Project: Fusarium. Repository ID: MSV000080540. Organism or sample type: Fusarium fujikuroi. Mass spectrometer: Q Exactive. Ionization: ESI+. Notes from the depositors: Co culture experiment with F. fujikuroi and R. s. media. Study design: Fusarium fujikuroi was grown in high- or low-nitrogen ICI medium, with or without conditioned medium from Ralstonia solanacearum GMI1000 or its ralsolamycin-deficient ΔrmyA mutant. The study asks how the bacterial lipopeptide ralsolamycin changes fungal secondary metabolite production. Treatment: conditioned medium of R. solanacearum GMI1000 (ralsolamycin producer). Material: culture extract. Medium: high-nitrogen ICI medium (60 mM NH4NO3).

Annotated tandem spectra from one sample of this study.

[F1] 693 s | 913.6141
412.2849 100 C26H38NO3+
337.2527 65 C24H33O+
413.2882 32
319.2424 24 C24H31+
338.2558 16
355.2632 13 C24H35O2+
227.1432 11 C16H19O+
158.0813 10 C7H12NO3+
209.1327 9 C16H17+
405.0593 9 C17H13N2O10+
Interpretation: Ion formula C52H85N2O11+; adduct and structure open. (p = 0.96)

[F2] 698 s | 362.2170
143.0706 100
97.1020 43 C7H13+
115.0758 32 C6H11O2+
73.0658 9 C4H9O+
144.0738 8
115.1121 7 C7H15O+
55.0553 4 C4H7+
185.1175 4 C10H17O3+
Interpretation: C17H32NO7+; most likely C17H28O7 as [M+NH4]+. No structure assigned. (p = 0.94)

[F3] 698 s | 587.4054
337.2526 100 C24H33O+
516.3475 79 C34H46NO3+ (H9NO3 lost)
105.0705 79 C8H9+
180.1021 54 C10H14NO2+
319.2424 37 C24H31+
470.2881 36
517.3511 35
395.2551 28 C21H35N2O5+
338.2561 27
466.1978 23
Interpretation: C34H55N2O6+; most likely C34H51NO6 as [M+NH4]+. No structure assigned. Class: Steroids and steroid derivatives. (p = 0.95).
Chance of each structure for C34H51NO6 [M+NH4]+: COC(=O)C(Cc1ccccc1)NC(=O)CCC(C)C1CCC2C3C(O)CC4CC(O)CCC4(C)C3CC(O)C12C, p=6%; CC(CCC(=O)NCC(=O)OCCc1ccccc1)C1CCC2C3C(O)CC4CC(O)CCC4(C)C3CC(O)C12C (in silico), p=5%; none of these, p=89%

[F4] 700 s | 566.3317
355.2631 100 C24H35O2+
356.2663 30
337.2524 12 C24H33O+
319.2424 8
245.1535 7 C16H21O2+
443.2782 5
213.1641 5 C16H21+
227.1437 5 C16H19O+
159.1170 5 C12H15+
338.2560 4
Interpretation: Ion formula C30H48NO9+; adduct and structure open. Class: Steroids and steroid derivatives. (p = 0.91)

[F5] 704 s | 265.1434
143.0706 100
73.0658 44 C4H9O+
81.0707 31 C6H9+
105.0705 31 C8H9+
97.0655 28 C6H9O+
79.0551 26 C6H7+
125.0602 20 C7H9O2+
55.0553 16 C4H7+
144.0738 9
69.0709 8 C5H9+
Interpretation: C15H21O4+; most likely C15H20O4 as [M+H]+. No structure assigned. (p = 0.96)

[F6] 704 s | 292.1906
208.1334 100 C12H18NO2+ (C5H8O lost)
134.0968 64 C9H12N+
209.1367 15
105.0705 14 C8H9+
221.0444 13
135.1004 6
85.0655 6 C5H9O+
57.0709 4 C4H9+
Interpretation: C17H26NO3+; most likely C17H25NO3 as [M+H]+. No structure assigned. Class: Carboxylic acids and derivatives. (p = 1.00)

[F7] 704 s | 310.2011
105.0705 100 C8H9+
95.0863 37 C7H11+
147.0806 30 C10H11O+
109.1019 24 C8H13+
121.1017 22 C9H13+
237.1122 22 C13H17O4+ (C4H11N lost)
69.0709 21 C5H9+
149.1325 19 C11H17+
107.0863 19 C8H11+
209.1187 18 C12H17O3+
Interpretation: C17H28NO4+; most likely C17H24O4 as [M+NH4]+. No structure assigned. (p = 0.92)

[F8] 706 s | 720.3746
135.0809 100 C9H11O+
209.1175 67 C12H17O3+
117.0550 62 C5H9O3+
84.0816 33
173.0963 30 C12H13O+
325.1801 25 C21H25O3+
493.2574 12
136.0842 9
210.1210 9
191.1072 8 C12H15O2+
Interpretation: Ion formula C41H54NO10+; adduct and structure open. Class: Benzene and substituted derivatives. (p = 0.94)

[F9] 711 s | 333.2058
315.1958 100 C20H27O3+ (H2O lost)
269.1901 77 C19H25O+ (CH2O2 + H2O lost)
183.1383 50 C11H19O2+
333.2064 48 C20H29O4+ precursor
105.0705 39 C8H9+
287.2006 36 C19H27O2+ (CH2O2 lost)
121.1017 31 C9H13+
241.1950 29 C18H25+ (C2H4O4 lost)
251.1794 28 C19H23+ (CH6O4 lost)
297.1849 27 C20H25O2+ (2 H2O lost)
Interpretation: Ion formula C20H29O4+; adduct and structure open. (p = 1.00)

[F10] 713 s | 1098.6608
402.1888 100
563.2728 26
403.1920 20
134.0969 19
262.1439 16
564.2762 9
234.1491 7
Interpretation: No confident match or formula.

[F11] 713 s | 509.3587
414.3003 100 C26H40NO3+ (C2H9NO3 lost)
415.3037 31
339.2684 30
134.0968 23 C9H12N+
321.2580 14
201.1641 14 C15H21+
76.0403 13 C2H6NO2+
355.2634 13
158.0813 11 C7H12NO3+
215.1797 10 C16H23+
Interpretation: C28H49N2O6+; most likely C28H45NO6 as [M+NH4]+. No structure assigned. Class: Steroids and steroid derivatives. (p = 0.96).
Chance of each structure for C28H45NO6 [M+NH4]+: CC(=O)OC1CCC2(C)C(C1)CC(O)C1C2CCC2(C)C(C(C)CCC(=O)NCC(=O)O)CCC12 (in silico), p=10%; CC(=O)OC1CC2CC(O)CCC2(C)C2CCC3(C)C(C(C)CCC(=O)NCC(=O)O)CCC3C12 (in silico), p=3%; none of these, p=87%

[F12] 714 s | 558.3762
558.3768 100 C31H53NNaO6+ precursor
454.2926 5 C26H41NNaO4+
229.0803 5
135.0810 3 C9H11O+
471.1927 3
227.0833 2
230.0838 2
435.2142 2
488.2637 2
355.2627 2 C22H36NaO2+
Interpretation: C31H53NNaO6+; most likely C31H53NO6 as [M+Na]+. No structure assigned. Class: Steroids and steroid derivatives. Another ion of the same compound would help confirm this. (p = 0.91)

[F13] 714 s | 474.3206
339.2685 100 C24H35O+
414.3004 95 C26H40NO3+ (C2H4O2 lost)
76.0403 94 C2H6NO2+
201.1641 63 C15H21+
321.2581 62 C24H33+
158.0813 56 C7H12NO3+
215.1797 47 C16H23+
100.1128 42 C6H14N+
161.1326 36 C12H17+
175.1483 36 C13H19+
Interpretation: Ion formula C28H44NO5+; adduct and structure open. Class: Steroids and steroid derivatives. (p = 0.90)

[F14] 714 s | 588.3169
84.0816 100 C5H10N+
395.2556 23 C21H35N2O5+
140.0710 15 C7H10NO2+
259.1443 13 C15H19N2O2+
158.0837 12 C10H10N2+•
134.0970 12 C9H12N+
470.2888 11 C26H38N4O4+•
414.3029 10
467.1985 9
471.2904 9
Interpretation: C33H42N5O5+; most likely C33H41N5O5 as [M+H]+. No structure assigned. Class: Carboxylic acids and derivatives. (p = 0.94)

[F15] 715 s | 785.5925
357.2787 100 C24H37O2+
358.2820 27
339.2682 10 C24H35O+
215.1797 6 C16H23+
195.1383 5 C12H19O2+
321.2577 5 C24H33+
221.1537 5 C14H21O2+
243.2106 4 C18H27+
247.1692 4 C16H23O2+
Interpretation: Ion formula C48H81O8+; adduct and structure open. (p = 1.00).
Chance of each structure for C24H40O4 [2M+H]+: Deoxycholic acid, CC(CCC(=O)O)C1CCC2C3CCC4CC(O)CCC4(C)C3CC(O)C12C, p=30%; ChenoDeoxyCholic acid, CC(CCC(=O)O)C1CCC2C3C(O)CC4CC(O)CCC4(C)C3CCC12C, p=13%; Hyodeoxycholic acid, CC(CCC(=O)O)C1CCC2C3CC(O)C4CC(O)CCC4(C)C3CCC12C, p=5%; CC(CCC(=O)O)C1CCC2C3CCC4CC(O)CCC4(C)C3C(O)CC12C, p=4%; 1beta,3alpha-Dihydroxy-5beta-cholan-24-oic Acid, CC(CCC(=O)O)C1CCC2C3CCC4CC(O)CC(O)C4(C)C3CCC12C, p=3%; none of these, p=45%

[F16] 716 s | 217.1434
101.0241 100 C4H5O3+
129.0551 89 C6H9O3+ (C5H12O lost)
71.0866 67 C5H11+
215.1798 7
130.0585 6
105.0705 6 C8H9+
102.0273 5
141.1276 5 C9H17O+ (C2H4O3 lost)
101.0605 4 C5H9O2+
72.0899 4
Interpretation: C11H21O4+; most likely C11H20O4 as [M+H]+. No structure assigned. (p = 0.97)

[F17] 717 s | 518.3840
414.3009 100 C26H40NO3+
339.2685 72 C24H35O+
321.2579 41
76.0403 31 C2H6NO2+
215.1797 23 C16H23+
158.0813 18 C7H12NO3+
229.1594 14 C16H21O+
413.2656 13
211.1486 12 C16H19+
184.0737 11
Interpretation: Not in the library, but it fragments like glycodeoxycholic acid (CC(CCC(=O)NCC(=O)O)C1CCC2C3CCC4CC(O)CCC4(C)C3CC(O)C12C) offset by +68.0626 = +C5H8. That gives C31H51NO5 ([M+H]+). Treat the relationship as a lead only.

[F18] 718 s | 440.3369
369.2789 100 C25H37O2+ (H9NO3 lost)
370.2822 30
387.2892 16 C25H39O3+ (2 H2O + NH3 lost)
337.2530 14 C24H33O+
319.2426 8
227.1434 5 C16H19O+
388.2927 5
213.1641 5 C16H21+
115.0758 4 C6H11O2+
371.2855 4
Interpretation: [M+NH4]+ of C25H42O5: Cholic Acid, Methyl Ester, COC(=O)CCC(C)C1CCC2C3C(O)CC4CC(O)CCC4(C)C3CC(O)C12C, or an isomer much like it. Class: Steroids and steroid derivatives. (p = 0.90).
Chance of each structure for C25H42O5 [M+NH4]+: Cholic Acid, Methyl Ester, COC(=O)CCC(C)C1CCC2C3C(O)CC4CC(O)CCC4(C)C3CC(O)C12C, p=27%; CC(CC(C)C1CCC2C3C(O)CC4CC(O)CCC4(C)C3CC(O)C12C)C(=O)O, p=6%; COC(=O)CCC(C)C1CC(O)C2C3C(O)CC4CC(O)CCC4(C)C3CCC12C, p=3%; none of these, p=64%

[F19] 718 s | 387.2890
369.2789 100 C25H37O2+ (H2O lost)
370.2822 28
227.1434 20 C16H19O+
337.2530 17 C24H33O+ (CH6O2 lost)
319.2423 14 C24H31+ (CH8O3 lost)
115.0759 14 C6H11O2+
213.1640 13 C16H21+
209.1332 12 C16H17+
199.1487 12 C15H19+
227.1789 11
Interpretation: Ion formula C25H39O3+; adduct and structure open. Class: Steroids and steroid derivatives. (p = 1.00) May be an in-source fragment of F18.

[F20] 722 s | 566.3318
355.2632 100 C24H35O2+
356.2664 28
353.2476 17 C24H33O2+
335.2369 10
337.2529 8 C24H33O+
245.1539 7 C16H21O2+
90.0922 7 C4H12NO+
371.2587 5 C24H35O3+
354.2505 5
319.2417 5
Interpretation: Ion formula C30H48NO9+; adduct and structure open. (p = 0.91)

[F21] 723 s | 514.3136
454.2927 100 C26H41NNaO4+ (C2H4O2 lost)
355.2632 92
514.3141 84 C28H45NNaO6+ precursor
455.2958 30
356.2664 24
443.2794 7
337.2525 6
245.1535 5 C16H21O2+
373.2740 4
Interpretation: C28H45NNaO6+; most likely C28H45NO6 as [M+Na]+. No structure assigned. Class: Steroids and steroid derivatives. (p = 0.97)

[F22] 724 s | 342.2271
123.1174 100 C9H15+
123.0446 81 C7H7O2+
109.1017 63 C8H13+
237.1849 55 C15H25O2+
95.0864 41 C7H11+
181.1227 37 C11H17O2+
81.0708 36 C6H9+
219.1748 35 C15H23O+
177.1640 32 C13H21+
121.1016 32 C9H13+
Interpretation: C18H32NO5+; most likely C18H28O5 as [M+NH4]+. No structure assigned. (p = 0.93)

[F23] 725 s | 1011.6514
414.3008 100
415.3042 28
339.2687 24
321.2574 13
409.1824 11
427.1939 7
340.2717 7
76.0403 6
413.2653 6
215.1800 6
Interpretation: No confident match or formula.

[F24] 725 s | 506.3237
72.0818 100 C4H10N+
100.1129 26 C6H14N+
337.2742 22 C21H37O3+
200.1651 12 C11H22NO2+
367.3209 7 C23H43O3+
228.1597 6 C12H22NO3+
338.2784 5
73.0851 4
90.0922 4 C4H12NO+
Interpretation: C25H49NO7P+; most likely C25H48NO7P as [M+H]+. No structure assigned. Class: Glycerophospholipids. (p = 0.90).
Chance of each structure for C25H48NO7P [M+H]+: CCCCCC=CCC=CCCCCCCCC(=O)OC(CO)COP(=O)(O)OCCN(C)C, p=14%; CCCCCC=CCC=CCCCCCCCC(=O)OCC(O)COP(=O)(O)OCCN(C)C (in silico), p=10%; none of these, p=76%

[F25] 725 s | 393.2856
376.2595 100 C21H34N3O3+ (NH3 lost)
149.0236 28 C8H5O3+
377.2626 25
115.0758 13 C6H11O2+
101.0605 6 C5H9O2+
150.0270 6
143.0708 5
71.0866 4 C5H11+
Interpretation: Ion formula probably C21H37N4O3+. (p = 0.64).
Chance of each structure for C21H33N3O3 [M+NH4]+: CC(C)(C)C(=O)Nc1cc(NC(=O)C(C)(C)C)cc(NC(=O)C(C)(C)C)c1, p=25%; none of these, p=75%

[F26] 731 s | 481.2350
227.0834 100 C12H16ClO2+
135.0808 46 C9H11O+
229.0802 25
87.0813 24 C5H11O+
173.0963 22 C12H13O+
357.2784 19
339.2910 14
228.0866 13
59.0502 10 C3H7O+
359.1407 9
Interpretation: C26H38ClO6+; most likely C26H37ClO6 as [M+H]+. No structure assigned. Class: Benzene and substituted derivatives. (p = 0.95)

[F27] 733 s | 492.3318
414.3002 100 C26H40NO3+ (C2H6O3 lost)
339.2683 57 C24H35O+
415.3035 32
321.2579 29
76.0403 28 C2H6NO2+
215.1797 18 C16H23+
353.2477 16
158.0814 14 C7H12NO3+
340.2721 13
335.2370 13
Interpretation: C28H46NO6+; most likely C28H45NO6 as [M+H]+. No structure assigned. Class: Steroids and steroid derivatives. (p = 0.97)

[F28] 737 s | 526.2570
227.0834 100 C12H16ClO2+
115.0758 69 C6H11O2+
135.0809 29 C9H11O+
229.0804 24
73.0658 17 C4H9O+
173.0963 15 C12H13O+
228.0866 13
209.1171 10 C12H17O3+
117.0549 9 C5H9O3+
468.2194 9
Interpretation: C27H41ClNO7+; most likely C27H37ClO7 as [M+NH4]+. No structure assigned. (p = 0.96)

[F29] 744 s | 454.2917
454.2936 100 C21H45NO7P+ precursor
324.3264 73
313.2740 72 C19H37O3+
325.3294 17
95.0864 17 C7H11+
314.2762 15
101.0603 13 C5H9O2+
175.1236 13
100.1130 13 C6H14N+
105.0704 12 C8H9+
Interpretation: [M+H]+ of LPE 16:0, C21H44NO7P (rule-based lipid annotation). The spectrum gives chain length, not branching or attachment site.

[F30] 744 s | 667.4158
337.2527 100 C24H33O+
143.0707 64
218.1026 54 C9H16NO5+
554.3477 52 C33H48NO6+
319.2422 43 C24H31+
338.2559 31
115.0758 28 C6H11O2+
414.2999 26 C26H40NO3+
555.3525 24
412.2850 23 C26H38NO3+
Interpretation: C35H59N2O10+; most likely C35H55NO10 as [M+NH4]+. No structure assigned. (p = 0.95)
